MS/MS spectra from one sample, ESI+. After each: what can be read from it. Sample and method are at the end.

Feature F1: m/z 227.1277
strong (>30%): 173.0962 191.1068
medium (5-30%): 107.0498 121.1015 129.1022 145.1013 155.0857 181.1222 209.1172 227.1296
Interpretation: C12H19O4+ fits the precursor and fragments; [M+H]+ of C12H18O4. Structure not assigned. RT = 5.4 min.
Peaks:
  227.1296 C12H19O4+ precursor
  209.1172 C12H17O3+ (H2O lost)
  191.1068 C12H15O2+ (2 H2O lost)
  181.1222 C11H17O2+ (CH2O2 lost)
  173.0962 C12H13O+ (3 H2O lost)
  155.0857 C12H11+ (H8O4 lost)
  145.1013 C11H13+ (CH6O4 lost)
  121.1015 C9H13+
  107.0498 C7H7O+

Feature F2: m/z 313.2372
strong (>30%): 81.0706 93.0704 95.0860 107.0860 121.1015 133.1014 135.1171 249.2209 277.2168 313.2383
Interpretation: Ion formula C18H33O4+; adduct and structure open. Confidence 1.00. RT = 5.4 min.
Peaks:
  313.2383 C18H33O4+ precursor
  277.2168 C18H29O2+ (2 H2O lost)
  135.1171 C10H15+
  133.1014 C10H13+
  121.1015 C9H13+
  107.0860 C8H11+
  95.0860 C7H11+
  93.0704 C7H9+
  81.0706 C6H9+

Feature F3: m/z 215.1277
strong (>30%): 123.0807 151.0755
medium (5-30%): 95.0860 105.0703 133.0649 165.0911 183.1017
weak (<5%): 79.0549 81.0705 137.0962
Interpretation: C11H19O4+; most likely C11H18O4 as [M+H]+. No structure assigned. Class: Fatty Acyls. Confidence 0.94. RT = 5.3 min.
Chance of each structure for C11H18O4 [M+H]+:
  0.11 COC(=O)CCC=CCCCC(=O)OC (in silico)
  0.09 dimethyl 2-(4-methylpent-4-enyl)propanedioate, C=C(C)CCCC(C(=O)OC)C(=O)OC
  0.04 dimethyl (Z)-3-methyloct-2-enedioate, COC(=O)C=C(C)CCCCC(=O)OC
  0.76 something else
Peaks:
  183.1017 C10H15O3+ (CH4O lost)
  165.0911 C10H13O2+ (CH6O2 lost)
  151.0755 C9H11O2+ (C2H8O2 lost)
  137.0962 C9H13O+ (C2H6O3 lost)
  133.0649 C9H9O+ (C2H10O3 lost)
  123.0807 C8H11O+ (C3H8O3 lost)
  105.0703 C8H9+
  95.0860 C7H11+
  79.0549 C6H7+

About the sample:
MS platform: Q Exactive
Preparation in this study: Solid-phase extraction (PPL) of seawater DOM; 2D-LC with first-dimension fractionation, then reversed-phase LC-MS/MS on Q Exactive, acidic and basic conditions.
Study design: Marine dissolved organic matter from surface seawater at a pier was analysed by two-dimensional LC-MS/MS. Fractions from the first-dimension separation and pooled samples were measured, with blanks for background.
Method: basic mobile phase
Run type: pooled QC
Project: 2D-DOM I
